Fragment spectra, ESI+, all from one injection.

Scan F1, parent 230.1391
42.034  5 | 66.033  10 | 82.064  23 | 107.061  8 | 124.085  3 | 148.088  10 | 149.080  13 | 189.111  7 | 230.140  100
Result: Composition C12H16N5+; not identified further. Confidence 0.91.
Peak formulas, by exact mass: 42.034 = C2H4N+ | 66.033 = C4H4N+ | 82.064 = C5H8N+ | 107.061 = C6H7N2+ | 230.140 = C12H16N5+ precursor

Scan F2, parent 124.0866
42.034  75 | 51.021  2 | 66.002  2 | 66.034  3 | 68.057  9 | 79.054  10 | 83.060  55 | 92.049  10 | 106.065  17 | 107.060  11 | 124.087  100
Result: Composition C6H10N3+; not identified further. Confidence 1.00.
Peak formulas, by exact mass: 42.034 = C2H4N+ loss of C4H6N2 | 83.060 = C4H7N2+ loss of C2H3N | 107.060 = C6H7N2+ loss of NH3 | 124.087 = C6H10N3+ precursor

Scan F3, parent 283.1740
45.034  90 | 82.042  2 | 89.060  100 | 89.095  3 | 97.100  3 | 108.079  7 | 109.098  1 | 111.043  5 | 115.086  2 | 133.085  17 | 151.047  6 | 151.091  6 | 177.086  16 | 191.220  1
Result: [M+H]+ of C12H26O7: Hexaethylene glycol, OCCOCCOCCOCCOCCOCCO. Confidence 0.95.
Chance of each structure for C12H26O7 [M+H]+: Hexaethylene glycol, OCCOCCOCCOCCOCCOCCO 0.95 | not listed 0.05
Peak formulas, by exact mass: 45.034 = C2H5O+ | 89.060 = C4H9O2+ from *CCOCCO | 133.085 = C6H13O3+ from *CCOCCOCCO

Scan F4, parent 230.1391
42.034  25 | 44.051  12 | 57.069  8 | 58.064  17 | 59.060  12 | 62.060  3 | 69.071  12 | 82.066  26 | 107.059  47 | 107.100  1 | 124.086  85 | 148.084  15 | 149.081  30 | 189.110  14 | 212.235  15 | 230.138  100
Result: Composition C12H16N5+; not identified further. Class: Diazines. Confidence 0.94.
Peak formulas, by exact mass: 42.034 = C2H4N+ | 57.069 = C4H9+ | 58.064 = C3H8N+ | 59.060 = C2H7N2+ | 69.071 = C5H9+ | 82.066 = C5H8N+ | 107.059 = C6H7N2+ | 124.086 = C6H10N3+ | 149.081 = C7H9N4+ loss of C5H7N | 230.138 = C12H16N5+ precursor

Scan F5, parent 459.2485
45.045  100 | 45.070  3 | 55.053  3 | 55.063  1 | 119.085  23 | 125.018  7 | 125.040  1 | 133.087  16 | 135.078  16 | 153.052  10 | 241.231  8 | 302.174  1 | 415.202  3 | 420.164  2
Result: Unknown.

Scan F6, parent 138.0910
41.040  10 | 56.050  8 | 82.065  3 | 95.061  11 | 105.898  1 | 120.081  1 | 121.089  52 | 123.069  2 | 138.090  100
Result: Composition C8H12NO+; not identified further. Confidence 0.97.
Chance of each structure: 1-hydroxy-3,4,5-trimethylpyridin-1-ium, Cc1c[n+](O)cc(C)c1C as [M]+ 0.13 | 1-hydroxy-2,3,6-trimethylpyridin-1-ium, Cc1ccc(C)[n+](O)c1C as [M]+ 0.10 | 2,4,6-Trimethylpyridine 1-oxide, Cc1cc(C)[n+]([O-])c(C)c1 as [M+H]+ 0.06 | 1-hydroxy-2,4,5-trimethylpyridin-1-ium, Cc1cc(C)[n+](O)cc1C as [M]+ 0.04 | 2,3,5-trimethyl-1-oxidopyridin-1-ium, Cc1cc(C)c(C)[n+]([O-])c1 as [M+H]+ 0.04 | not listed 0.63
Peak formulas, by exact mass: 56.050 = C3H6N+ loss of C5H6O | 82.065 = C5H8N+ loss of C3H4O | 121.089 = C8H11N+• | 138.090 = C8H12NO+ precursor

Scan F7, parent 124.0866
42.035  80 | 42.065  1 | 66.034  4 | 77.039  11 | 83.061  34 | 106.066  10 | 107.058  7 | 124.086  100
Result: Composition C6H10N3+; not identified further. Confidence 1.00.
Peak formulas, by exact mass: 42.035 = C2H4N+ loss of C4H6N2 | 66.034 = C4H4N+ loss of C2H6N2 | 83.061 = C4H7N2+ loss of C2H3N | 124.086 = C6H10N3+ precursor

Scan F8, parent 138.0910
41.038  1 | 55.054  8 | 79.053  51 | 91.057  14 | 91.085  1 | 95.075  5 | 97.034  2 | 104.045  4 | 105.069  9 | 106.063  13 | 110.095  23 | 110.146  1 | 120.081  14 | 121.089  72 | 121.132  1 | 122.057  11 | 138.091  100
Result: Composition C8H12NO+; not identified further. Confidence 1.00.
Chance of each structure for C8H12NO [M]+: 1-hydroxy-3,4,5-trimethylpyridin-1-ium, Cc1c[n+](O)cc(C)c1C 0.19 | 1-hydroxy-2,3,6-trimethylpyridin-1-ium, Cc1ccc(C)[n+](O)c1C 0.17 | 1-hydroxy-2,3,4-trimethylpyridin-1-ium, Cc1cc[n+](O)c(C)c1C 0.13 | 1-hydroxy-2,4,6-trimethylpyridin-1-ium, Cc1cc(C)[n+](O)c(C)c1 0.11 | 1-hydroxy-2,4,5-trimethylpyridin-1-ium, Cc1cc(C)[n+](O)cc1C 0.04 | not listed 0.36
Peak formulas, by exact mass: 55.054 = C4H7+ loss of C4H5NO | 79.053 = C6H7+ loss of C2H5NO | 110.095 = C7H12N+ loss of CO | 120.081 = C8H10N+ loss of H2O | 121.089 = C8H11N+• | 138.091 = C8H12NO+ precursor

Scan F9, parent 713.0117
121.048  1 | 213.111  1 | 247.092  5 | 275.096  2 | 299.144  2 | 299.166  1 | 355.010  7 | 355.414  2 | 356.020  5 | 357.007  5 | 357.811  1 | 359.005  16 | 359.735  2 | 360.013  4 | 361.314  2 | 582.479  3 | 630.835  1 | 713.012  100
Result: No annotation.

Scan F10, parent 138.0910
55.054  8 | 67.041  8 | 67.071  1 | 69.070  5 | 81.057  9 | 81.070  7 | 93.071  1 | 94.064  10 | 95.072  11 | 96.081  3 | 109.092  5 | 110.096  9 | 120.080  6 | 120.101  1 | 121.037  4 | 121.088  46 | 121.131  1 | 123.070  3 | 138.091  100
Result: Composition C8H12NO+; not identified further. Confidence 1.00.
Chance of each structure: 1-hydroxy-2,3,4-trimethylpyridin-1-ium, Cc1cc[n+](O)c(C)c1C as [M]+ 0.14 | 1-hydroxy-2,3,6-trimethylpyridin-1-ium, Cc1ccc(C)[n+](O)c1C as [M]+ 0.11 | 1-hydroxy-2,4,6-trimethylpyridin-1-ium, Cc1cc(C)[n+](O)c(C)c1 as [M]+ 0.10 | 1-hydroxy-3,4,5-trimethylpyridin-1-ium, Cc1c[n+](O)cc(C)c1C as [M]+ 0.09 | 2,4,5-trimethyl-1-oxidopyridin-1-ium, Cc1cc(C)[n+]([O-])cc1C as [M+H]+ 0.04 | not listed 0.52
Peak formulas, by exact mass: 55.054 = C4H7+ loss of C4H5NO | 69.070 = C5H9+ loss of C3H3NO | 81.070 = C6H9+ loss of C2H3NO | 96.081 = C6H10N+ loss of C2H2O | 110.096 = C7H12N+ loss of CO | 120.080 = C8H10N+ loss of H2O | 121.088 = C8H11N+• | 138.091 = C8H12NO+ precursor

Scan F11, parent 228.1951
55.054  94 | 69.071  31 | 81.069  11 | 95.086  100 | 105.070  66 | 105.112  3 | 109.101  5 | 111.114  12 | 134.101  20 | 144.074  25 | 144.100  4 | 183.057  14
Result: Composition C13H26NO2+; not identified further. Confidence 0.99.
Peak formulas, by exact mass: 55.054 = C4H7+ | 69.071 = C5H9+ | 81.069 = C6H9+ | 95.086 = C7H11+ | 105.070 = C8H9+ | 109.101 = C8H13+

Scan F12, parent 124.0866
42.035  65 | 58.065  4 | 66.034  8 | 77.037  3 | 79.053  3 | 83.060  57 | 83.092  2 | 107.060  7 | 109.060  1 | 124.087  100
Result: Composition C6H10N3+; not identified further. Confidence 1.00.
Peak formulas, by exact mass: 42.035 = C2H4N+ loss of C4H6N2 | 58.065 = C3H8N+ loss of C3H2N2 | 66.034 = C4H4N+ loss of C2H6N2 | 83.060 = C4H7N2+ loss of C2H3N | 107.060 = C6H7N2+ loss of NH3 | 124.087 = C6H10N3+ precursor

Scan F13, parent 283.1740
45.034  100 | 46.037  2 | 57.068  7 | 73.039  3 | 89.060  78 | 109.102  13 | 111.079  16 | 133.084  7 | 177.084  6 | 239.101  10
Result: [M+H]+ of C12H26O7: Hexaethylene glycol, OCCOCCOCCOCCOCCOCCO. Confidence 0.94.
Chance of each structure for C12H26O7 [M+H]+: Hexaethylene glycol, OCCOCCOCCOCCOCCOCCO 0.94 | not listed 0.06
Peak formulas, by exact mass: 45.034 = C2H5O+ | 89.060 = C4H9O2+ from *CCOCCO | 109.102 = C8H13+ | 111.079 = C7H11O+

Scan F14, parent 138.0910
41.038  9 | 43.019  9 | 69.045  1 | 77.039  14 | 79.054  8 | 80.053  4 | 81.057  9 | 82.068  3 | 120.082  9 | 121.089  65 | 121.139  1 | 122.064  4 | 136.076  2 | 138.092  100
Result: Composition C8H12NO+; not identified further. Confidence 1.00.
Chance of each structure for C8H12NO [M]+: 1-hydroxy-3,4,5-trimethylpyridin-1-ium, Cc1c[n+](O)cc(C)c1C 0.19 | 1-hydroxy-2,4,6-trimethylpyridin-1-ium, Cc1cc(C)[n+](O)c(C)c1 0.18 | 1-hydroxy-2,3,6-trimethylpyridin-1-ium, Cc1ccc(C)[n+](O)c1C 0.13 | 1-hydroxy-2,3,4-trimethylpyridin-1-ium, Cc1cc[n+](O)c(C)c1C 0.05 | 1-hydroxy-2,4,5-trimethylpyridin-1-ium, Cc1cc(C)[n+](O)cc1C 0.03 | not listed 0.42
Peak formulas, by exact mass: 41.038 = C3H5+ loss of C5H7NO | 43.019 = C2H3O+ loss of C6H9N | 77.039 = C6H5+ loss of C2H7NO | 79.054 = C6H7+ loss of C2H5NO | 121.089 = C8H11N+• | 138.092 = C8H12NO+ precursor

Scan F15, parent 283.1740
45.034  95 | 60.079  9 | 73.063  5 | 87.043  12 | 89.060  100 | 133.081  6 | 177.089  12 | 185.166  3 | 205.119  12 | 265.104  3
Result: [M+H]+ of C12H26O7: Hexaethylene glycol, OCCOCCOCCOCCOCCOCCO. Confidence 0.94.
Chance of each structure for C12H26O7 [M+H]+: Hexaethylene glycol, OCCOCCOCCOCCOCCOCCO 0.94 | not listed 0.06
Peak formulas, by exact mass: 45.034 = C2H5O+ | 87.043 = C4H7O2+ | 89.060 = C4H9O2+ from *CCOCCO

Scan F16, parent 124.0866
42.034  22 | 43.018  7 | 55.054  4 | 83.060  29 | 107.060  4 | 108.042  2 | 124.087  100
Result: Composition C6H10N3+; not identified further. Confidence 1.00.
Peak formulas, by exact mass: 42.034 = C2H4N+ loss of C4H6N2 | 55.054 = C4H7+ loss of C2H3N3 | 83.060 = C4H7N2+ loss of C2H3N | 107.060 = C6H7N2+ loss of NH3 | 124.087 = C6H10N3+ precursor

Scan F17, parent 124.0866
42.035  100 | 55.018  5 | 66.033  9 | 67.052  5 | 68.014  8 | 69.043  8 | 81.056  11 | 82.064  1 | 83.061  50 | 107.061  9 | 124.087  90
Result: Composition C6H10N3+; not identified further. Confidence 1.00.
Peak formulas, by exact mass: 42.035 = C2H4N+ loss of C4H6N2 | 66.033 = C4H4N+ loss of C2H6N2 | 83.061 = C4H7N2+ loss of C2H3N | 107.061 = C6H7N2+ loss of NH3 | 124.087 = C6H10N3+ precursor

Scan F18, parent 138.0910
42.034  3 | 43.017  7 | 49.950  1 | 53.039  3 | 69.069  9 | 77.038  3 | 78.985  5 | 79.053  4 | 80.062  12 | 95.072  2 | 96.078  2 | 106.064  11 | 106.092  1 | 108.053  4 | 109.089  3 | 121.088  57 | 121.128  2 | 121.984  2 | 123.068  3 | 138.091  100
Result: Composition C8H12NO+; not identified further. Confidence 0.99.
Chance of each structure for C8H12NO [M]+: 1-hydroxy-3,4,5-trimethylpyridin-1-ium, Cc1c[n+](O)cc(C)c1C 0.31 | 1-hydroxy-2,3,6-trimethylpyridin-1-ium, Cc1ccc(C)[n+](O)c1C 0.20 | 1-hydroxy-2,4,6-trimethylpyridin-1-ium, Cc1cc(C)[n+](O)c(C)c1 0.17 | 1-hydroxy-2,3,4-trimethylpyridin-1-ium, Cc1cc[n+](O)c(C)c1C 0.13 | 1-hydroxy-2,4,5-trimethylpyridin-1-ium, Cc1cc(C)[n+](O)cc1C 0.06 | not listed 0.13
Peak formulas, by exact mass: 42.034 = C2H4N+ loss of C6H8O | 43.017 = C2H3O+ loss of C6H9N | 53.039 = C4H5+ loss of C4H7NO | 69.069 = C5H9+ loss of C3H3NO | 77.038 = C6H5+ loss of C2H7NO | 79.053 = C6H7+ loss of C2H5NO | 106.064 = C7H8N+ loss of CH4O | 121.088 = C8H11N+• | 138.091 = C8H12NO+ precursor

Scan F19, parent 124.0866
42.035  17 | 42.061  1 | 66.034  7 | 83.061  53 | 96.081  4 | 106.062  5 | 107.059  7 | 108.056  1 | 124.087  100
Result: Composition C6H10N3+; not identified further. Confidence 1.00.
Peak formulas, by exact mass: 66.034 = C4H4N+ loss of C2H6N2 | 83.061 = C4H7N2+ loss of C2H3N | 124.087 = C6H10N3+ precursor

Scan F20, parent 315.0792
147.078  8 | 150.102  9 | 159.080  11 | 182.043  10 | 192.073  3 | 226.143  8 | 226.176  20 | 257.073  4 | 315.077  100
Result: No annotation.

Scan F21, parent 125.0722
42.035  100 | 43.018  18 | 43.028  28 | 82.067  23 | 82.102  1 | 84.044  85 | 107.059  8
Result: Composition C6H9N2O+; not identified further. Confidence 0.92.
Peak formulas, by exact mass: 42.035 = C2H4N+ loss of C4H5NO | 43.018 = C2H3O+ loss of C4H6N2 | 84.044 = C4H6NO+ loss of C2H3N | 107.059 = C6H7N2+ loss of H2O

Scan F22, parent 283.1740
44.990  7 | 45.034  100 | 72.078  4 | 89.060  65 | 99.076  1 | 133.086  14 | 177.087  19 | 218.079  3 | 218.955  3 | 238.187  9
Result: [M+H]+ of C12H26O7: Hexaethylene glycol, OCCOCCOCCOCCOCCOCCO. Confidence 0.96.
Chance of each structure for C12H26O7 [M+H]+: Hexaethylene glycol, OCCOCCOCCOCCOCCOCCO 0.96 | not listed 0.04
Peak formulas, by exact mass: 45.034 = C2H5O+ | 89.060 = C4H9O2+ from *CCOCCO | 133.086 = C6H13O3+ from *CCOCCOCCO

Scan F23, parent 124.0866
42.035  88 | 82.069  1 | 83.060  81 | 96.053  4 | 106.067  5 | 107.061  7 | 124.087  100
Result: Composition C6H10N3+; not identified further. Confidence 1.00.
Peak formulas, by exact mass: 42.035 = C2H4N+ loss of C4H6N2 | 83.060 = C4H7N2+ loss of C2H3N | 107.061 = C6H7N2+ loss of NH3 | 124.087 = C6H10N3+ precursor

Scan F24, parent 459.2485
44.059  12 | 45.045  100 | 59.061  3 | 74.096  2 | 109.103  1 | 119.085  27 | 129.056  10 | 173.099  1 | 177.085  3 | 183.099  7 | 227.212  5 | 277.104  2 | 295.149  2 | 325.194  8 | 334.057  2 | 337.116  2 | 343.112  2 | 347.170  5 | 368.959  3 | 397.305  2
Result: No confident match or formula.

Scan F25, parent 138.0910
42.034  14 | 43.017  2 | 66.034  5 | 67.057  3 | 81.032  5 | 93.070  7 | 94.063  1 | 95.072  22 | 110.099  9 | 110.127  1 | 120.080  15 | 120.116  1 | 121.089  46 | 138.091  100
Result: Ion C8H12NO+, likely [M+H]+ of C8H11NO; structure open. Confidence 0.72.
Chance of each structure: 2,4,6-Trimethylpyridine 1-oxide, Cc1cc(C)[n+]([O-])c(C)c1 as [M+H]+ 0.25 | 1-hydroxy-2,4,5-trimethylpyridin-1-ium, Cc1cc(C)[n+](O)cc1C as [M]+ 0.13 | 1-hydroxy-2,3,6-trimethylpyridin-1-ium, Cc1ccc(C)[n+](O)c1C as [M]+ 0.09 | 1-hydroxy-2,3,4-trimethylpyridin-1-ium, Cc1cc[n+](O)c(C)c1C as [M]+ 0.07 | 2,3,5-trimethyl-1-oxidopyridin-1-ium, Cc1cc(C)c(C)[n+]([O-])c1 as [M+H]+ 0.04 | not listed 0.42
Peak formulas, by exact mass: 42.034 = C2H4N+ loss of C6H8O | 43.017 = C2H3O+ loss of C6H9N | 66.034 = C4H4N+ loss of C4H8O | 93.070 = C7H9+ loss of CH3NO | 120.080 = C8H10N+ loss of H2O | 121.089 = C8H11N+• | 138.091 = C8H12NO+ precursor

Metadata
Species: Homo sapiens
Instrument: 6545 Q-TOF LC/MS
Data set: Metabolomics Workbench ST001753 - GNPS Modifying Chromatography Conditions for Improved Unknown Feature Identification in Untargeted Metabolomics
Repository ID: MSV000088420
